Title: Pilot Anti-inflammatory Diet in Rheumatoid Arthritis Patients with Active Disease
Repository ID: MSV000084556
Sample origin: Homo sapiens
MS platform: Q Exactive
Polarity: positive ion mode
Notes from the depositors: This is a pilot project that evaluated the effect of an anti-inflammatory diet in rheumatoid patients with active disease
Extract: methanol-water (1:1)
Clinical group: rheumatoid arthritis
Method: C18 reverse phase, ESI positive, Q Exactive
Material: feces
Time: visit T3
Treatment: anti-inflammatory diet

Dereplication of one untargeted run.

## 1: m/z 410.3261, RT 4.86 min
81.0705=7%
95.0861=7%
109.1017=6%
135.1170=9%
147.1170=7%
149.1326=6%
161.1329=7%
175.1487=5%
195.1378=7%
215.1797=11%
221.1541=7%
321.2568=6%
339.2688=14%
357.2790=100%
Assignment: [M+NH4]+ of C24H40O4: ChenoDeoxyCholic acid, CC(CCC(=O)O)C1CCC2C3C(O)CC4CC(O)CCC4(C)C3CCC12C, or an isomer much like it. Likely class: Steroids and steroid derivatives.
Peaks:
- 81.0705 C6H9+
- 95.0861 C7H11+
- 109.1017 C8H13+
- 135.1170 C10H15+
- 147.1170 C11H15+
- 149.1326 C11H17+
- 161.1329 C12H17+
- 175.1487 C13H19+
- 195.1378 C12H19O2+
- 215.1797 C16H23+
- 221.1541 C14H21O2+
- 339.2688 C24H35O+ (loss of H9NO3)
- 357.2790 C24H37O2+ (loss of 2 H2O + NH3)
Structure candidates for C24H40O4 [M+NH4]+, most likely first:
- Deoxycholic acid, CC(CCC(=O)O)C1CCC2C3CCC4CC(O)CCC4(C)C3CC(O)C12C (0.30)
- ChenoDeoxyCholic acid, CC(CCC(=O)O)C1CCC2C3C(O)CC4CC(O)CCC4(C)C3CCC12C (0.11)
- Hyodeoxycholic acid, CC(CCC(=O)O)C1CCC2C3CC(O)C4CC(O)CCC4(C)C3CCC12C (0.09)
- 11beta,12beta-Dihydroxy-5beta-cholan-24-oic Acid, CC(CCC(=O)O)C1CCC2C3CCC4CCCCC4(C)C3C(O)C(O)C12C (0.05)
- CC(CCC(=O)O)C1CCC2C3CCC4CC(O)CCC4(C)C3C(O)CC12C (0.05)
- not listed (0.40)

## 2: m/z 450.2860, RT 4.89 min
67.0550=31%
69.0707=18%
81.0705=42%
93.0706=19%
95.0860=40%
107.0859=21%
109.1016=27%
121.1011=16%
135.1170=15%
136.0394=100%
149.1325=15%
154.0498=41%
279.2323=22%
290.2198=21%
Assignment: C25H40NO6+; most likely C25H39NO6 as [M+H]+. No structure assigned.
Peaks:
- 67.0550 C5H7+
- 69.0707 C5H9+
- 81.0705 C6H9+
- 93.0706 C7H9+
- 95.0860 C7H11+
- 107.0859 C8H11+
- 109.1016 C8H13+
- 121.1011 C9H13+
- 135.1170 C10H15+
- 136.0394 C7H6NO2+
- 149.1325 C11H17+
- 154.0498 C7H8NO3+
- 279.2323 C18H31O2+

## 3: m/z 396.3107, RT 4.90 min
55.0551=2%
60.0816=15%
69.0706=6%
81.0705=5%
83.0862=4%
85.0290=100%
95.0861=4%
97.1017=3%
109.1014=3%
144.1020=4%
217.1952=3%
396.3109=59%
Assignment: CAR 16:2, C23H41NO4, [M+H]+; acylcarnitine by its class-specific fragments.
Peaks:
- 60.0816 C3H10N+
- 69.0706 C5H9+
- 81.0705 C6H9+
- 85.0290 C4H5O2+
- 95.0861 C7H11+
- 396.3109 C23H42NO4+ (precursor)

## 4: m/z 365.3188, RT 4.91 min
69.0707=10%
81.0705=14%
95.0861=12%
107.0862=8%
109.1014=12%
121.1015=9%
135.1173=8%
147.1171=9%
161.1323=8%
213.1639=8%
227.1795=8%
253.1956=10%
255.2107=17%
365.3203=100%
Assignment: Ion formula C27H41+; adduct and structure open. Likely class: Steroids and steroid derivatives.
Peaks:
- 69.0707 C5H9+
- 81.0705 C6H9+
- 95.0861 C7H11+
- 107.0862 C8H11+
- 109.1014 C8H13+
- 121.1015 C9H13+
- 135.1173 C10H15+
- 147.1171 C11H15+
- 161.1323 C12H17+
- 213.1639 C16H21+
- 227.1795 C17H23+
- 253.1956 C19H25+
- 255.2107 C19H27+
- 365.3203 C27H41+ (precursor)

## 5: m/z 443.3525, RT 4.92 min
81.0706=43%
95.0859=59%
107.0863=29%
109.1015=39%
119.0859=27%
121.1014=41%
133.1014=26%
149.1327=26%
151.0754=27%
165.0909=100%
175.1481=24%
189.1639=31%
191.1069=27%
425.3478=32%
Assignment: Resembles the [M+H]+ spectrum of 11-oxo-alpha-amyrin (CC1CCC2(C)CCC3(C)C(=CC(=O)C4C5(C)CCC(O)C(C)(C)C5CCC43C)C2C1C, m/z 441.3727); the precursor differs by +O -CH2. Formula C29H46O3, [M+H]+. The scaffold is a hypothesis.
Peaks:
- 81.0706 C6H9+
- 95.0859 C7H11+
- 107.0863 C8H11+
- 109.1015 C8H13+
- 119.0859 C9H11+
- 121.1014 C9H13+
- 133.1014 C10H13+
- 149.1327 C11H17+
- 151.0754 C9H11O2+
- 165.0909 C10H13O2+
- 175.1481 C13H19+
- 189.1639 C14H21+

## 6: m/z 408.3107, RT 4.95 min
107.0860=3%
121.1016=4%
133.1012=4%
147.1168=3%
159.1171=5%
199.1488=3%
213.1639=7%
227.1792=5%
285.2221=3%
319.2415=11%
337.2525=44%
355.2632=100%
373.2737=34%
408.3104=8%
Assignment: Ion formula C24H42NO4+; adduct and structure open. Likely class: Steroids and steroid derivatives.
Peaks:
- 159.1171 C12H15+
- 213.1639 C16H21+
- 319.2415 C24H31+ (loss of H11NO4)
- 337.2525 C24H33O+ (loss of H9NO3)
- 355.2632 C24H35O2+ (loss of 2 H2O + NH3)
- 373.2737 C24H37O3+ (loss of H2O + NH3)
- 408.3104 C24H42NO4+ (precursor)

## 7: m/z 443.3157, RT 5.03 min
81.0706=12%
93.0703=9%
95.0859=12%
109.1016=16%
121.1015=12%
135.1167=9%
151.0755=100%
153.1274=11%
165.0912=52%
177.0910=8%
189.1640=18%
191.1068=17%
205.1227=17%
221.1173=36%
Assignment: Ion formula C28H43O4+; adduct and structure open. Likely class: Prenol lipids.
Peaks:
- 81.0706 C6H9+
- 93.0703 C7H9+
- 95.0859 C7H11+
- 109.1016 C8H13+
- 121.1015 C9H13+
- 135.1167 C10H15+
- 151.0755 C9H11O2+
- 153.1274 C10H17O+
- 165.0912 C10H13O2+
- 177.0910 C11H13O2+
- 189.1640 C14H21+
- 191.1068 C12H15O2+
- 205.1227 C13H17O2+
- 221.1173 C13H17O3+

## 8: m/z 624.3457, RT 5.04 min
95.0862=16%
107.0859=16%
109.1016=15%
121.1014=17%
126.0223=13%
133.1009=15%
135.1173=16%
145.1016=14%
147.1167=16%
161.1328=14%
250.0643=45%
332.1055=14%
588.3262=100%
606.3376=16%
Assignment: C33H44F2N7O3+ fits the precursor and fragments; [M+H]+ of C33H43F2N7O3. Structure not assigned.
Peaks:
- 95.0862 C7H11+
- 107.0859 C8H11+
- 109.1016 C8H13+
- 121.1014 C9H13+
- 133.1009 C10H13+
- 145.1016 C11H13+
- 147.1167 C11H15+
- 161.1328 C12H17+
- 250.0643 C9H6F2N7+
- 332.1055 C17H11FN7+
- 588.3262 C33H40F2N7O+ (loss of 2 H2O)
- 606.3376 C33H42F2N7O2+ (loss of H2O)

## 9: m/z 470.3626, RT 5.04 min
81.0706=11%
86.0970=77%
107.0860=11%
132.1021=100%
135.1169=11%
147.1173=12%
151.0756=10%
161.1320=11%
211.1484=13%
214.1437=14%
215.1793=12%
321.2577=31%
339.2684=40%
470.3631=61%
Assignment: Ion formula C30H48NO3+; adduct and structure open. Likely class: Steroids and steroid derivatives.
Peaks:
- 81.0706 C6H9+
- 86.0970 C5H12N+
- 107.0860 C8H11+
- 132.1021 C6H14NO2+
- 135.1169 C10H15+
- 147.1173 C11H15+
- 151.0756 C9H11O2+
- 161.1320 C12H17+
- 211.1484 C16H19+
- 214.1437 C11H20NO3+
- 215.1793 C16H23+
- 321.2577 C24H33+
- 339.2684 C24H35O+
- 470.3631 C30H48NO3+ (precursor)

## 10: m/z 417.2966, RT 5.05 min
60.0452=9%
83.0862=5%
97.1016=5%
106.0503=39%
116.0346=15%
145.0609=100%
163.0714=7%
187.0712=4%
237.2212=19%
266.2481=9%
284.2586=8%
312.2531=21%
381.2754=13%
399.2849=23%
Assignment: C21H41N2O6+; most likely C21H40N2O6 as [M+H]+. No structure assigned. Likely class: Carboxylic acids and derivatives.
Peaks:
- 60.0452 C2H6NO+
- 83.0862 C6H11+
- 97.1016 C7H13+
- 106.0503 C3H8NO3+
- 116.0346 C4H6NO3+
- 145.0609 C5H9N2O3+
- 163.0714 C5H11N2O4+
- 187.0712 C7H11N2O4+
- 237.2212 C16H29O+
- 266.2481 C17H32NO+
- 284.2586 C17H34NO2+
- 312.2531 C18H34NO3+
- 381.2754 C21H37N2O4+ (loss of 2 H2O)
- 399.2849 C21H39N2O5+ (loss of H2O)
Structure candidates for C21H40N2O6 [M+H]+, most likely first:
- CCCCCCCCCCCCCC(O)CC(=O)NCC(=O)NC(CO)C(=O)O (in silico) (0.15)
- CC(C)CCCCCCCCCCC(O)CC(=O)NCC(=O)NC(CO)C(=O)O (in silico) (0.06)
- not listed (0.79)

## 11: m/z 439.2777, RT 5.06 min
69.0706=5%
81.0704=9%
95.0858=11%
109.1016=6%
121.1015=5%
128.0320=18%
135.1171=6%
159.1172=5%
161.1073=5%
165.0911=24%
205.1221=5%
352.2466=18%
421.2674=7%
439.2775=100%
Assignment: C21H40N2NaO6+; most likely C21H40N2O6 as [M+Na]+. No structure assigned. Likely class: Carboxylic acids and derivatives. Another ion of the same compound would help confirm this.
Peaks:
- 69.0706 C5H9+
- 81.0704 C6H9+
- 95.0858 C7H11+
- 109.1016 C8H13+
- 121.1015 C9H13+
- 128.0320 C3H7NNaO3+
- 135.1171 C10H15+
- 159.1172 C12H15+
- 161.1073 C10H13N2+
- 165.0911 C10H13O2+
- 205.1221 C13H17O2+
- 352.2466 C18H35NNaO4+ (loss of C3H5NO2)
- 421.2674 C21H38N2NaO5+ (loss of H2O)
- 439.2775 C21H40N2NaO6+ (precursor)

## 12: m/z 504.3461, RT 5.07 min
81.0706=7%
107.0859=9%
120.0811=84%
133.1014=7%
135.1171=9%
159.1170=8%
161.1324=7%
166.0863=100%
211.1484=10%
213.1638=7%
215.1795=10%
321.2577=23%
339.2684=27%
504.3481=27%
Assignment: Ion formula C33H46NO3+; adduct and structure open. Likely class: Steroids and steroid derivatives.
Peaks:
- 81.0706 C6H9+
- 107.0859 C8H11+
- 120.0811 C8H10N+
- 133.1014 C10H13+
- 135.1171 C10H15+
- 159.1170 C12H15+
- 161.1324 C12H17+
- 166.0863 C9H12NO2+
- 211.1484 C16H19+
- 213.1638 C16H21+
- 215.1795 C16H23+
- 321.2577 C24H33+
- 339.2684 C24H35O+
- 504.3481 C33H46NO3+ (precursor)

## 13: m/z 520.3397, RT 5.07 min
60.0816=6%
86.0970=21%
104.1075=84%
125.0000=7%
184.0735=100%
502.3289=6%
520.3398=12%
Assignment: LPC 18:2, C26H50NO7P, [M+H]+; lysophosphatidylcholine by its class-specific fragments.
Peaks:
- 60.0816 C3H10N+
- 86.0970 C5H12N+
- 104.1075 C5H14NO+
- 125.0000 C2H6O4P+
- 184.0735 C5H15NO4P+
- 502.3289 C26H49NO6P+ (loss of H2O)
- 520.3398 C26H51NO7P+ (precursor)

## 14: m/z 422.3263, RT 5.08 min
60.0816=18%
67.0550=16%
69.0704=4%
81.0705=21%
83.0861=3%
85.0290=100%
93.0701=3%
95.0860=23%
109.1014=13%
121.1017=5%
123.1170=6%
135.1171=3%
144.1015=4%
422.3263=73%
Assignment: Ion formula C25H44NO4+; adduct and structure open. Likely class: Fatty Acyls.
Peaks:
- 60.0816 C3H10N+
- 67.0550 C5H7+
- 81.0705 C6H9+
- 85.0290 C4H5O2+
- 95.0860 C7H11+
- 109.1014 C8H13+
- 121.1017 C9H13+
- 123.1170 C9H15+
- 144.1015 C7H14NO2+
- 422.3263 C25H44NO4+ (precursor)

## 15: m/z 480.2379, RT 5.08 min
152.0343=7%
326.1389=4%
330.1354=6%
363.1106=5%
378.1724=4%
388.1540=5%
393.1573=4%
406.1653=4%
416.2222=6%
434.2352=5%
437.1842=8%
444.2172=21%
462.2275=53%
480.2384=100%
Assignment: Ion formula C28H34NO6+; adduct and structure open.
Peaks:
- 152.0343 C7H6NO3+
- 326.1389 C19H20NO4+
- 330.1354 C18H20NO5+
- 406.1653 C24H24NO5+ (loss of C4H10O)
- 416.2222 C27H30NO3+ (loss of CH2O2 + H2O)
- 434.2352 C27H32NO4+ (loss of CH2O2)
- 437.1842 C25H27NO6+•
- 444.2172 C28H30NO4+ (loss of 2 H2O)
- 462.2275 C28H32NO5+ (loss of H2O)
- 480.2384 C28H34NO6+ (precursor)

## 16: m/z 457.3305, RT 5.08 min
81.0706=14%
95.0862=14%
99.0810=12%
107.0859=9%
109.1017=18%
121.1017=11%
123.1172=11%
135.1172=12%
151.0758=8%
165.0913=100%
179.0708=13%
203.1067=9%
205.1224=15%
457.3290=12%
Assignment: Ion formula probably C29H45O4+. Likely class: Prenol lipids.
Peaks:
- 81.0706 C6H9+
- 95.0862 C7H11+
- 99.0810 C6H11O+
- 107.0859 C8H11+
- 109.1017 C8H13+
- 121.1017 C9H13+
- 123.1172 C9H15+
- 135.1172 C10H15+
- 151.0758 C9H11O2+
- 165.0913 C10H13O2+
- 179.0708 C10H11O3+
- 203.1067 C13H15O2+
- 205.1224 C13H17O2+
- 457.3290 C29H45O4+ (precursor)

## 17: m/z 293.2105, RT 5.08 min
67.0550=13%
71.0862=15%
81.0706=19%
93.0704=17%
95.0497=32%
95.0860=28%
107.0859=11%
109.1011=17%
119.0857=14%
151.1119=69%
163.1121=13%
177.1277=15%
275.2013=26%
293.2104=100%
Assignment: Ion formula C18H29O3+; adduct and structure open.
Peaks:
- 67.0550 C5H7+
- 71.0862 C5H11+
- 81.0706 C6H9+
- 93.0704 C7H9+
- 95.0497 C6H7O+
- 95.0860 C7H11+
- 107.0859 C8H11+
- 109.1011 C8H13+
- 119.0857 C9H11+
- 151.1119 C10H15O+
- 163.1121 C11H15O+
- 177.1277 C12H17O+
- 275.2013 C18H27O2+ (loss of H2O)
- 293.2104 C18H29O3+ (precursor)

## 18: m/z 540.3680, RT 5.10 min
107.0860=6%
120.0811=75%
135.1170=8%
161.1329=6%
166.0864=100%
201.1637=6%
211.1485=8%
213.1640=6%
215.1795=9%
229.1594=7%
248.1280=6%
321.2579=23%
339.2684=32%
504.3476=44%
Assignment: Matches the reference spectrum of Phe-DCA. Formula C33H49NO5, ion [M+H]+, structure c1cccc(CC(NC(=O)CCC(C)C2CCC3C4CCC5CC(O)CCC5(C)C4CC(O)C23C)C(=O)O)c1. Ambiguous: Phenylalanine conjugated chenodeoxycholic acid (CC(CCC(=O)NC(Cc1ccccc1)C(=O)O)C1CCC2C3C(O)CC4CC(O)CCC4(C)C3CCC12C) fits too.
Peaks:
- 107.0860 C8H11+
- 120.0811 C8H10N+
- 135.1170 C10H15+
- 161.1329 C12H17+
- 166.0864 C9H12NO2+
- 201.1637 C15H21+
- 211.1485 C16H19+
- 213.1640 C16H21+
- 215.1795 C16H23+
- 229.1594 C16H21O+
- 248.1280 C14H18NO3+
- 321.2579 C24H33+
- 339.2684 C24H35O+
- 504.3476 C33H46NO3+ (loss of 2 H2O)

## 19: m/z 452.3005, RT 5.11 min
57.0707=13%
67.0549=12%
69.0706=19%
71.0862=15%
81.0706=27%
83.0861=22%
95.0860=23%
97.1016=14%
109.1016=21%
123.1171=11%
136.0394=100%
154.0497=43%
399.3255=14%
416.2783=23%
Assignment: C25H42NO6+; most likely C25H41NO6 as [M+H]+. No structure assigned. Likely class: Benzene and substituted derivatives.
Peaks:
- 57.0707 C4H9+
- 67.0549 C5H7+
- 69.0706 C5H9+
- 71.0862 C5H11+
- 81.0706 C6H9+
- 83.0861 C6H11+
- 95.0860 C7H11+
- 97.1016 C7H13+
- 109.1016 C8H13+
- 123.1171 C9H15+
- 136.0394 C7H6NO2+
- 154.0497 C7H8NO3+
Structure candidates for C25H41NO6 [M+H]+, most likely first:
- CCCCCCCCC(O)C(O)CCCCCCCC(=O)Nc1ccc(O)c(C(=O)O)c1 (in silico) (0.17)
- not listed (0.83)

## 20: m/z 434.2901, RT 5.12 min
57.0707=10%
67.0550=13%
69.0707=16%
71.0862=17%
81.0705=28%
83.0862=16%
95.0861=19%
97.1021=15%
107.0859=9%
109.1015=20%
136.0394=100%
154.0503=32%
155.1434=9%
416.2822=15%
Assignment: Ion formula C25H40NO5+; adduct and structure open. Likely class: Benzene and substituted derivatives.
Peaks:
- 57.0707 C4H9+
- 67.0550 C5H7+
- 69.0707 C5H9+
- 71.0862 C5H11+
- 81.0705 C6H9+
- 83.0862 C6H11+
- 95.0861 C7H11+
- 97.1021 C7H13+
- 107.0859 C8H11+
- 109.1015 C8H13+
- 136.0394 C7H6NO2+
- 154.0503 C7H8NO3+
- 155.1434 C10H19O+
- 416.2822 C25H38NO4+ (loss of H2O)

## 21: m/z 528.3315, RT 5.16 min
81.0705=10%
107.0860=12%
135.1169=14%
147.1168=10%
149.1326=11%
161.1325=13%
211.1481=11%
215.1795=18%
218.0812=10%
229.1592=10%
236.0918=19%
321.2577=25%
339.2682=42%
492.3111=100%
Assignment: C31H46NO6+; most likely C31H45NO6 as [M+H]+. No structure assigned. Likely class: Steroids and steroid derivatives.
Peaks:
- 81.0705 C6H9+
- 107.0860 C8H11+
- 135.1169 C10H15+
- 147.1168 C11H15+
- 149.1326 C11H17+
- 161.1325 C12H17+
- 211.1481 C16H19+
- 215.1795 C16H23+
- 218.0812 C12H12NO3+
- 229.1592 C16H21O+
- 236.0918 C12H14NO4+
- 321.2577 C24H33+
- 339.2682 C24H35O+
- 492.3111 C31H42NO4+ (loss of 2 H2O)
Structure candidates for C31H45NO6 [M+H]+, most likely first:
- CC(CCC(=O)Nc1ccc(O)c(C(=O)O)c1)C1CCC2C3CCC4CC(O)CCC4(C)C3CC(O)C12C (in silico) (0.15)
- CC(CCC(=O)Nc1ccc(O)c(C(=O)O)c1)C1CCC2C3C(O)CC4CC(O)CCC4(C)C3CCC12C (0.06)
- not listed (0.79)

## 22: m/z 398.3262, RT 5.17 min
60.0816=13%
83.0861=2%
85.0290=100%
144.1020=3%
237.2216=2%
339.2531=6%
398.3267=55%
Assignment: Ion formula C23H44NO4+; adduct and structure open. Likely class: Fatty Acyls.
Peaks:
- 60.0816 C3H10N+
- 85.0290 C4H5O2+
- 339.2531 C20H35O4+ (loss of C3H9N)
- 398.3267 C23H44NO4+ (precursor)

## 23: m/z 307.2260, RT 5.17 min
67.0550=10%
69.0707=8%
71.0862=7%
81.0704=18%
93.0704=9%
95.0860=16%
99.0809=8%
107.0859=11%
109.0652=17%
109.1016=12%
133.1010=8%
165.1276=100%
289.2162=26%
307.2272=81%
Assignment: Ion formula C19H31O3+; adduct and structure open.
Peaks:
- 67.0550 C5H7+
- 69.0707 C5H9+
- 71.0862 C5H11+
- 81.0704 C6H9+
- 93.0704 C7H9+
- 95.0860 C7H11+
- 99.0809 C6H11O+
- 107.0859 C8H11+
- 109.0652 C7H9O+
- 109.1016 C8H13+
- 133.1010 C10H13+
- 165.1276 C11H17O+
- 289.2162 C19H29O2+ (loss of H2O)
- 307.2272 C19H31O3+ (precursor)
Structure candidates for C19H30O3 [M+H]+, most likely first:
- 9-(3-methyl-5-pentylfuran-2-yl)non-8-enoic acid, CCCCCc1cc(C)c(C=CCCCCCCC(=O)O)o1 (0.17)
- not listed (0.83)

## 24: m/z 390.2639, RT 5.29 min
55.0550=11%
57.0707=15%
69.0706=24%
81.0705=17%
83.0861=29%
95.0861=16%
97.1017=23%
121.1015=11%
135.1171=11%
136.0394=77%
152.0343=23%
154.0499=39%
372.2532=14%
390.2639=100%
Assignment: C23H36NO4+; most likely C23H35NO4 as [M+H]+. No structure assigned. Likely class: Benzene and substituted derivatives.
Peaks:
- 55.0550 C4H7+
- 57.0707 C4H9+
- 69.0706 C5H9+
- 81.0705 C6H9+
- 83.0861 C6H11+
- 95.0861 C7H11+
- 97.1017 C7H13+
- 121.1015 C9H13+
- 135.1171 C10H15+
- 136.0394 C7H6NO2+
- 152.0343 C7H6NO3+
- 154.0499 C7H8NO3+
- 372.2532 C23H34NO3+ (loss of H2O)
- 390.2639 C23H36NO4+ (precursor)

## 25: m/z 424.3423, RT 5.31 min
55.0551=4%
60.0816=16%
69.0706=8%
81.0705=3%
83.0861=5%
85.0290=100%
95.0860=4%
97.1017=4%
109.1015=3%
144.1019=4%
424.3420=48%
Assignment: Ion formula C25H46NO4+; adduct and structure open. Likely class: Fatty Acyls.
Peaks:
- 60.0816 C3H10N+
- 69.0706 C5H9+
- 83.0861 C6H11+
- 85.0290 C4H5O2+
- 424.3420 C25H46NO4+ (precursor)

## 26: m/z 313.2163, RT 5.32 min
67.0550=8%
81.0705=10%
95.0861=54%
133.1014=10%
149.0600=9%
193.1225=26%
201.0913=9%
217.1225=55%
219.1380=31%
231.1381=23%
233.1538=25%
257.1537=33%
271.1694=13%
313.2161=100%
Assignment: Ion formula C21H29O2+; adduct and structure open.
Peaks:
- 67.0550 C5H7+
- 81.0705 C6H9+
- 95.0861 C7H11+
- 133.1014 C10H13+
- 149.0600 C9H9O2+
- 193.1225 C12H17O2+
- 201.0913 C13H13O2+
- 217.1225 C14H17O2+ (loss of C7H12)
- 219.1380 C14H19O2+ (loss of C7H10)
- 231.1381 C15H19O2+ (loss of C6H10)
- 233.1538 C15H21O2+ (loss of C6H8)
- 257.1537 C17H21O2+ (loss of C4H8)
- 271.1694 C18H23O2+ (loss of C3H6)
- 313.2161 C21H29O2+ (precursor)

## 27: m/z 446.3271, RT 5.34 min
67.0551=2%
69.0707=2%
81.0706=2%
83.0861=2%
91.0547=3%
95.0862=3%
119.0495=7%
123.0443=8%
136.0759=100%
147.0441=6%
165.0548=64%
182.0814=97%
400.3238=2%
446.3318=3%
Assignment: Ion formula C27H44NO4+; adduct and structure open. Likely class: Carboxylic acids and derivatives.
Peaks:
- 119.0495 C8H7O+
- 123.0443 C7H7O2+
- 136.0759 C8H10NO+
- 147.0441 C9H7O2+
- 165.0548 C9H9O3+
- 182.0814 C9H12NO3+
- 446.3318 C27H44NO4+ (precursor)

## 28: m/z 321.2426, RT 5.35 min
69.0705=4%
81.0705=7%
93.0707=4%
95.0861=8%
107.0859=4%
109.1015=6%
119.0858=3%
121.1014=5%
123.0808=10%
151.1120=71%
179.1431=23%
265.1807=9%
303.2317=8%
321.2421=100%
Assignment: Ion formula C20H33O3+; adduct and structure open.
Peaks:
- 69.0705 C5H9+
- 81.0705 C6H9+
- 93.0707 C7H9+
- 95.0861 C7H11+
- 107.0859 C8H11+
- 109.1015 C8H13+
- 119.0858 C9H11+
- 121.1014 C9H13+
- 123.0808 C8H11O+
- 151.1120 C10H15O+
- 179.1431 C12H19O+
- 265.1807 C16H25O3+ (loss of C4H8)
- 303.2317 C20H31O2+ (loss of H2O)
- 321.2421 C20H33O3+ (precursor)

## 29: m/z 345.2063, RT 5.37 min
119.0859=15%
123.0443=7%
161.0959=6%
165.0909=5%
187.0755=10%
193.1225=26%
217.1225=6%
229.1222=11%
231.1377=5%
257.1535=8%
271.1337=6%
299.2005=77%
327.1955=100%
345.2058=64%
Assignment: Formula C21H28O4, ion [M+H]+. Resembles 11-Nor-9-carboxy-.DELTA.9-THC (CCCCCc1cc(O)c2c(c1)OC(C)(C)C1CCC(C(=O)O)=CC21) but not peak for peak; possibly an isomer. Class: Benzopyrans.
Peaks:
- 119.0859 C9H11+
- 123.0443 C7H7O2+
- 161.0959 C11H13O+
- 165.0909 C10H13O2+
- 187.0755 C12H11O2+
- 193.1225 C12H17O2+
- 217.1225 C14H17O2+
- 229.1222 C15H17O2+
- 231.1377 C15H19O2+
- 257.1535 C17H21O2+ (loss of C4H8O2)
- 299.2005 C20H27O2+ (loss of CH2O2)
- 327.1955 C21H27O3+ (loss of H2O)
- 345.2058 C21H29O4+ (precursor)

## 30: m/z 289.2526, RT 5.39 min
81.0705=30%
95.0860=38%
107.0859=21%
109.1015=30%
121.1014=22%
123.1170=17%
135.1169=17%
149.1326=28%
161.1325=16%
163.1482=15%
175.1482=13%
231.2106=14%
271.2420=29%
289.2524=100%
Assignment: Ion formula C20H33O+; adduct and structure open.
Peaks:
- 81.0705 C6H9+
- 95.0860 C7H11+
- 107.0859 C8H11+
- 109.1015 C8H13+
- 121.1014 C9H13+
- 123.1170 C9H15+
- 135.1169 C10H15+
- 149.1326 C11H17+
- 161.1325 C12H17+
- 163.1482 C12H19+
- 175.1482 C13H19+
- 231.2106 C17H27+ (loss of C3H6O)
- 271.2420 C20H31+ (loss of H2O)
- 289.2524 C20H33O+ (precursor)

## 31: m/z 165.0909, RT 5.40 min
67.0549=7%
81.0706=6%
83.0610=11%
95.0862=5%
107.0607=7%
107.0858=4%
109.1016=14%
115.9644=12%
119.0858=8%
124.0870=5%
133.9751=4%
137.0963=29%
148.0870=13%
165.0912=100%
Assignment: Ion formula C10H13O2+; adduct and structure open. May be an in-source fragment.
Peaks:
- 67.0549 C5H7+ (loss of C5H6O2)
- 81.0706 C6H9+ (loss of C4H4O2)
- 95.0862 C7H11+ (loss of C3H2O2)
- 107.0858 C8H11+ (loss of C2H2O2)
- 109.1016 C8H13+ (loss of C2O2)
- 119.0858 C9H11+ (loss of CH2O2)
- 137.0963 C9H13O+ (loss of CO)
- 165.0912 C10H13O2+ (precursor)

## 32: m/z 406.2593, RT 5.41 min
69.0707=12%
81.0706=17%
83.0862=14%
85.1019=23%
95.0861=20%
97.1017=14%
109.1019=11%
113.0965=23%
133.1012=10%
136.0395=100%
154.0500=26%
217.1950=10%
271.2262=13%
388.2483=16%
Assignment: C23H36NO5+; most likely C23H35NO5 as [M+H]+. No structure assigned. Likely class: Benzene and substituted derivatives.
Peaks:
- 69.0707 C5H9+
- 81.0706 C6H9+
- 83.0862 C6H11+
- 85.1019 C6H13+
- 95.0861 C7H11+
- 97.1017 C7H13+
- 109.1019 C8H13+
- 113.0965 C7H13O+
- 133.1012 C10H13+
- 136.0395 C7H6NO2+
- 154.0500 C7H8NO3+
- 217.1950 C16H25+
- 271.2262 C16H31O3+
- 388.2483 C23H34NO4+ (loss of H2O)

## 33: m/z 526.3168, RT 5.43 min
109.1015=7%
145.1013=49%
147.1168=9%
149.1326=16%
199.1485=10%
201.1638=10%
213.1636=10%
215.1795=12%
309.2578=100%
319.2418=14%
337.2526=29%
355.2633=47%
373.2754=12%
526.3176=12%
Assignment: Formula only (level 4): ion C31H44NO6+; adduct uncertain.
Peaks:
- 109.1015 C8H13+
- 145.1013 C11H13+
- 147.1168 C11H15+
- 149.1326 C11H17+
- 199.1485 C15H19+
- 201.1638 C15H21+
- 213.1636 C16H21+
- 215.1795 C16H23+
- 309.2578 C23H33+
- 319.2418 C24H31+
- 337.2526 C24H33O+
- 355.2633 C24H35O2+
- 373.2754 C24H37O3+
- 526.3176 C31H44NO6+ (precursor)
